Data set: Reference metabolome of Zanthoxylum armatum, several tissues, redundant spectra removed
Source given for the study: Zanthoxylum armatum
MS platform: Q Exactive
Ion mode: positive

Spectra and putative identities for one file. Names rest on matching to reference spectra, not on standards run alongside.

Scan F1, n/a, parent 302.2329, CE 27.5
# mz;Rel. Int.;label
284.2221;100;C16H30NO3+ (H2O lost)
72.0816;71;C4H10N+
266.2117;67;C16H28NO2+ (2 H2O lost)
248.2011;50;C16H26NO+ (3 H2O lost)
81.0706;45;C6H9+
93.0705;44;C7H9+
67.0551;42;C5H7+
149.1327;37;C11H17+
107.0860;30;C8H11+
95.0861;29;C7H11+
Composition C16H32NO4+; not identified further. Estimated probability 1.00.
Ranked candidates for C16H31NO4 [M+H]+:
- 11% O=C(O)CCCCCCCCCC1CCC(O)C(CO)N1 (in silico)
- 89% not listed

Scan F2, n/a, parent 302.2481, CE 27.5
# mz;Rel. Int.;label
302.2480;100;C20H32NO+ precursor
121.1014;33;C9H13+
203.1797;27;C15H23+ (C5H9NO lost)
57.0708;21;C4H9+
93.0706;20;C7H9+
91.0549;19;C7H7+
79.0549;19;C6H7+
119.0858;18;C9H11+
133.1015;16;C10H13+
201.1639;16;C15H21+
Composition C20H32NO+; not identified further. Estimated probability 0.99.

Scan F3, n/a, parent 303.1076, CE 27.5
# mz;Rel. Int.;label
141.0547;100;C7H9O3+
85.0291;21;C4H5O2+
97.0291;7;C5H5O2+
127.0394;6;C6H7O3+
153.0548;5;C8H9O3+
81.0342;5;C5H5O+
69.0344;5;C4H5O+
145.0497;5;C6H9O4+
165.0551;5;C9H9O3+
109.0288;4;C6H5O2+
Likely formula C13H18O8 ([M+H]+, ion C13H19O8+). Estimated probability 0.99.

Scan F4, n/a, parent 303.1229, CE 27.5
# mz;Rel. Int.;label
137.0598;100;C8H9O2+
122.0366;7;
151.0392;3;
70.0660;3;
Likely formula C17H18O5 ([M+H]+, ion C17H19O5+). Estimated probability 0.96.

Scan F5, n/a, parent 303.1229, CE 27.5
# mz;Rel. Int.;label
137.0599;100;C8H9O2+
122.0366;7;
151.0391;5;C8H7O3+
123.0444;4;
Composition C17H19O5+; not identified further. Estimated probability 1.00.

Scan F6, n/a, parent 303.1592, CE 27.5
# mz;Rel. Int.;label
187.0756;100;C12H11O2+
243.1382;80;C16H19O2+ (C2H4O2 lost)
255.1381;55;C17H19O2+ (CH4O2 lost)
175.0756;49;C11H11O2+
69.0707;39;C5H9+
217.0860;39;C13H13O3+ (C5H10O lost)
273.1484;24;C17H21O3+ (CH2O lost)
153.0182;17;C7H5O4+
229.0503;14;
303.1602;14;C18H23O4+ precursor
Composition C18H23O4+; not identified further. Estimated probability 1.00.

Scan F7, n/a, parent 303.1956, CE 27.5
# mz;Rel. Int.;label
161.0599;100;C10H9O2+
133.0650;52;C9H9O+
105.0704;41;C8H9+
145.0650;25;C10H9O+
303.1959;23;C19H27O3+ precursor
79.0550;13;C6H7+
285.1848;13;C19H25O2+ (H2O lost)
81.0707;10;C6H9+
69.0708;8;C5H9+
115.0547;6;C9H7+
Composition C19H27O3+; not identified further. Estimated probability 0.99.

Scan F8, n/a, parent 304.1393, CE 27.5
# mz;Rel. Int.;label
124.0760;100;C7H10NO+
96.0814;16;C6H10N+
72.0816;5;C4H10N+
81.0581;5;
79.0549;5;C6H7+
142.0865;4;
Composition C13H22NO7+; not identified further. Estimated probability 1.00.

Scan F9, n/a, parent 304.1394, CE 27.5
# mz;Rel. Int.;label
124.0760;100;C7H10NO+
96.0814;16;C6H10N+
79.0550;5;C6H7+
81.0580;5;
142.0863;4;
81.0706;4;
Composition C13H22NO7+; not identified further. Estimated probability 1.00.

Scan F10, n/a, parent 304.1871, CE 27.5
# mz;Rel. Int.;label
86.0972;100;C5H12N+
187.1444;39;C9H19N2O2+
215.1394;27;C10H19N2O3+ (C3H7NO2 lost)
74.0609;26;C3H8NO+
191.1028;17;C7H15N2O4+
157.1338;17;C8H17N2O+
70.0661;13;C4H8N+
124.0759;11;C7H10NO+
142.1228;10;C8H16NO+
142.0869;9;C7H12NO2+
Likely formula C13H25N3O5 ([M+H]+, ion C13H26N3O5+). Estimated probability 0.95.
Ranked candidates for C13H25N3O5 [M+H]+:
- 45% Ile-Thr-Ala, CCC(C)C(N)C(=O)NC(C(=O)NC(C)C(=O)O)C(C)O
- 6% Leu-Thr-Ala, CC(C)CC(N)C(=O)NC(C(=O)NC(C)C(=O)O)C(C)O
- 49% not listed

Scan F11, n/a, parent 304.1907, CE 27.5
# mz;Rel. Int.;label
79.0550;100;C6H7+
147.1170;59;C11H15+
107.0860;59;C8H11+
304.1910;56;C18H26NO3+ precursor
105.0704;46;C8H9+
91.0549;41;C7H7+
70.0660;34;C4H8N+
81.0706;20;C6H9+
67.0551;16;C5H7+
244.1699;15;C16H22NO+ (C2H4O2 lost)
Composition C18H26NO3+; not identified further. Estimated probability 0.98.

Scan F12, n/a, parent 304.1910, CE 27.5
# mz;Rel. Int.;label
152.0708;100;C8H10NO2+
107.0861;94;C8H11+
93.0705;79;C7H9+
135.1170;48;C10H15+
135.0683;32;C8H9NO+•
259.1699;23;C17H23O2+ (CH3NO lost)
91.0548;23;C7H7+
79.0550;21;C6H7+
95.0863;21;C7H11+
67.0550;15;C5H7+
Composition C18H26NO3+; not identified further. Estimated probability 0.99.

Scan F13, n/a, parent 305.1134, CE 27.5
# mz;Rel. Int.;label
245.0924;100;C13H13N2O3+ (C2H4O2 lost)
159.0919;93;C10H11N2+
227.0817;47;
185.0711;47;C11H9N2O+
130.0654;38;C9H8N+
170.0603;37;C11H8NO+
202.0864;35;C12H12NO2+
132.0810;33;C9H10N+
160.0759;31;C10H10NO+
273.0873;18;C14H13N2O4+ (CH4O lost)
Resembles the [M+H]+ spectrum of 3-hydroxybutyroyl tryptophan (CC(O)CC(=O)NC(Cc1c[nH]c2ccccc12)C(=O)O, m/z 291.1339); the precursor differs by +O -H2. Ion C15H17N2O5+, neutral C15H16N2O5. The scaffold is a hypothesis.

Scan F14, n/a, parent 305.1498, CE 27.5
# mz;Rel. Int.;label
136.0759;100;C8H10NO+
164.0708;79;C9H10NO2+
152.0707;19;C8H10NO2+
182.0814;18;C9H12NO3+
124.0760;8;C7H10NO+
287.1393;7;C16H19N2O3+ (H2O lost)
170.0815;5;C8H12NO3+
122.0605;3;
Composition C16H21N2O4+; not identified further. Class: Pyridines and derivatives. Estimated probability 1.00.

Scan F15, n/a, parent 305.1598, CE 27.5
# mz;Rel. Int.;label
125.0965;100;C8H13O+
143.1069;96;C8H15O2+
107.0861;56;C8H11+
71.0500;33;C4H7O+
85.0292;26;C4H5O2+
69.0344;17;C4H5O+
85.0656;14;C5H9O+
97.1017;14;C7H13+
95.0497;12;C6H7O+
167.1069;10;C10H15O2+
Composition C14H25O7+; not identified further. Estimated probability 1.00.

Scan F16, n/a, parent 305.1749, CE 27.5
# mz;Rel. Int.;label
81.0706;100;C6H9+
105.0340;96;C7H5O+
123.1171;93;C9H15+
67.0551;17;C5H7+
95.0861;14;C7H11+
245.1542;11;C16H21O2+ (C2H4O2 lost)
79.0550;7;C6H7+
93.0706;5;C7H9+
53.0395;5;C4H5+
57.0707;4;C4H9+
Likely formula C18H24O4 ([M+H]+, ion C18H25O4+). Estimated probability 0.99.
Ranked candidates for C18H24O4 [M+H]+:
- 5% [(E)-8-acetyloxy-3-methyloct-3-enyl] benzoate, CC(=O)OCCCCC=C(C)CCOC(=O)c1ccccc1
- 5% CC(=O)OCC=CCCCCCCOC(=O)c1ccccc1 (in silico)
- 4% (2-butyl-2-methoxycarbonylcyclopentyl) benzoate, CCCCC1(C(=O)OC)CCCC1OC(=O)c1ccccc1
- 4% [(E,3R)-8-methoxy-3,7-dimethyl-8-oxooct-6-enyl] benzoate, COC(=O)C(C)=CCCC(C)CCOC(=O)c1ccccc1
- 3% [2-methoxycarbonyl-2-(2-methylpropyl)cyclopentyl] benzoate, COC(=O)C1(CC(C)C)CCCC1OC(=O)c1ccccc1
- 79% not listed

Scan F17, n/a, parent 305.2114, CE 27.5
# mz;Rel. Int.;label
305.2111;100;C19H29O3+ precursor
93.0705;89;C7H9+
121.1016;83;C9H13+
173.1329;79;C13H17+
95.0862;77;C7H11+
159.1171;72;C12H15+
119.0860;69;C9H11+
131.0859;66;C10H11+
145.1014;57;C11H13+
157.1015;56;C12H13+
Best formula C19H28O3 as [M+H]+; not identified further.

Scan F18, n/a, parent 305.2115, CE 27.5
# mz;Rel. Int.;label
305.2114;100;C19H29O3+ precursor
181.0861;82;C10H13O3+
135.0807;12;C9H11O+
195.1018;7;C11H15O3+
127.0757;7;C7H11O2+
169.0862;5;C9H13O3+
69.0708;4;C5H9+
81.0707;3;
249.1486;3;
95.0860;2;
Likely formula C19H28O3 ([M+H]+, ion C19H29O3+). Estimated probability 0.94.
Ranked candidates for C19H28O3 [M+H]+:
- 7% CCCc1c(CC=C(C)CC=CC(C)C)oc(=O)c(C)c1O
- 4% COc1cc(OC)c(C2C=C(C)CCC2C(C)C)c(OC)c1
- 89% not listed

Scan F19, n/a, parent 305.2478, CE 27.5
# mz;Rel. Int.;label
305.2477;100;C20H33O2+ precursor
179.1432;50;C12H19O+
123.0808;45;C8H11O+
109.0653;13;C7H9O+
81.0707;9;C6H9+
249.1853;8;C16H25O2+ (C4H8 lost)
95.0862;7;C7H11+
67.0551;7;C5H7+
135.0807;4;C9H11O+
55.0552;3;C4H7+
Composition C20H33O2+; not identified further. Estimated probability 0.99.

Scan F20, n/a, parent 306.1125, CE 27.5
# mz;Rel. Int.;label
264.1021;100;C17H14NO2+ (C2H2O lost)
306.1125;45;C19H16NO3+ precursor
206.0967;32;C15H12N+
137.0599;20;C8H9O2+
234.0916;19;C16H12NO+ (C3H4O2 lost)
263.0945;5;
Composition C19H16NO3+; not identified further. Estimated probability 1.00.

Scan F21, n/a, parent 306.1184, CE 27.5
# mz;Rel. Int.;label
74.0608;100;C3H8NO+
116.0710;43;C5H10NO2+
144.0656;34;C6H10NO3+
120.0658;17;C4H10NO3+
162.0763;11;C6H12NO4+
98.0606;11;C5H8NO+
56.0504;10;C3H6N+
288.1071;9;
102.0553;7;C4H8NO2+
264.1072;7;
Composition C12H20NO8+; not identified further. Estimated probability 1.00.

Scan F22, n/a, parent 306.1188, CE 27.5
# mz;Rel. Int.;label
74.0609;100;C3H8NO+
116.0711;47;C5H10NO2+
144.0658;36;C6H10NO3+
191.0705;17;C11H11O3+
120.0659;15;C4H10NO3+
288.1075;11;
162.0763;11;C6H12NO4+
98.0607;10;C5H8NO+
56.0504;8;C3H6N+
264.1077;7;C10H18NO7+ (C2H2O lost)
Composition C12H20NO8+; not identified further. Estimated probability 1.00.

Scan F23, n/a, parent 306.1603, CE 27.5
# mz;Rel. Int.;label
134.0603;100;C8H8NO+
306.1603;26;C19H20N3O+ precursor
275.1181;14;C18H15N2O+ (CH5N lost)
247.1233;12;C17H15N2+ (C2H5NO lost)
130.0654;11;C9H8N+
106.0657;9;C7H8N+
189.1024;8;C11H13N2O+
91.0549;6;C7H7+
116.0499;6;C8H6N+
171.0920;6;C11H11N2+
Likely formula C19H19N3O ([M+H]+, ion C19H20N3O+). Estimated probability 0.99.

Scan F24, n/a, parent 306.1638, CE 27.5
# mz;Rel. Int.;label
57.0708;100;C4H9+ from *C(C)(C)C
201.1059;84;C9H17N2OS+
106.0657;64;C7H8N+
116.0533;45;C5H10NS+
86.0608;17;C4H8NO+
137.0598;13;
306.1639;11;C16H24N3OS+ precursor
145.0433;10;C5H9N2OS+
59.9912;10;CH2NS+
250.1016;4;C12H16N3OS+ from *N=C1SCN(c2ccccc2)C(=O)N1C(C)C
Putatively buprofezin (C16H23N3OS, [M+H]+): CC(C)N1C(=O)N(c2ccccc2)CSC1=NC(C)(C)C Stereochemistry is not determined.

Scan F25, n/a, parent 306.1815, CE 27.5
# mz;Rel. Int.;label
160.0760;100;C10H10NO+
177.1026;13;C10H13N2O+
130.0869;7;C6H12NO2+
84.0815;4;
132.0812;3;
Formula C16H23N3O3 ([M+H]+), rings plus double bonds: 7. No structure assigned.

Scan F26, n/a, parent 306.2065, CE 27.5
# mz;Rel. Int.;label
153.1276;100;C10H17O+
135.1170;23;C10H15+
137.0599;19;C8H9O2+
81.0706;19;C6H9+
93.0705;17;C7H9+
107.0861;15;C8H11+
71.0500;13;C4H7O+
69.0708;10;C5H9+
289.1802;8;C18H25O3+ (NH3 lost)
109.1017;7;C8H13+
Composition C18H28NO3+; not identified further. Estimated probability 0.99.

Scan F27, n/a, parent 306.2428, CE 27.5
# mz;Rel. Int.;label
67.0551;100;C5H7+
288.2322;96;C19H30NO+ (H2O lost)
86.0971;91;C5H12N+
306.2432;81;C19H32NO2+ precursor
91.0549;79;C7H7+
131.0857;77;C10H11+
119.0859;66;C9H11+
137.0598;58;C8H9O2+
95.0497;51;C6H7O+
81.0706;48;C6H9+
Composition C19H32NO2+; not identified further. Estimated probability 1.00.

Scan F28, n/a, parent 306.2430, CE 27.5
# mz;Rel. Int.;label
288.2323;100;C19H30NO+ (H2O lost)
67.0551;84;C5H7+
137.0600;81;C8H9O2+
306.2425;65;C19H32NO2+ precursor
91.0549;64;C7H7+
86.0972;57;C5H12N+
131.0858;52;C10H11+
79.0550;51;C6H7+
119.0859;48;C9H11+
93.0705;47;C7H9+
Composition C19H32NO2+; not identified further. Estimated probability 1.00.

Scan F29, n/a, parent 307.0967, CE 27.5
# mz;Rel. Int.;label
135.0444;100;C8H7O2+
307.0969;88;C19H15O4+ precursor
277.0863;74;C18H13O3+ (CH2O lost)
249.0914;56;C17H13O2+ (C2H2O2 lost)
219.0808;49;C16H11O+ (C3H4O3 lost)
185.0601;29;C12H9O2+
247.0758;28;C17H11O2+ (C2H4O2 lost)
191.0858;27;C15H11+
262.0630;15;C17H10O3+•
279.0659;12;C17H11O4+ (C2H4 lost)
Composition C19H15O4+; not identified further. Estimated probability 0.99.

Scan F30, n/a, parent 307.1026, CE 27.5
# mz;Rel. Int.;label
127.0393;100;C6H7O3+
85.0291;82;C4H5O2+
103.0395;60;C4H7O3+
99.0447;39;C5H7O2+
69.0343;39;C4H5O+
109.0288;31;C6H5O2+
97.0290;30;C5H5O2+
81.0342;29;C5H5O+
145.0497;28;C6H9O4+
187.0603;25;C8H11O5+
Composition C12H19O9+; not identified further. Estimated probability 1.00.
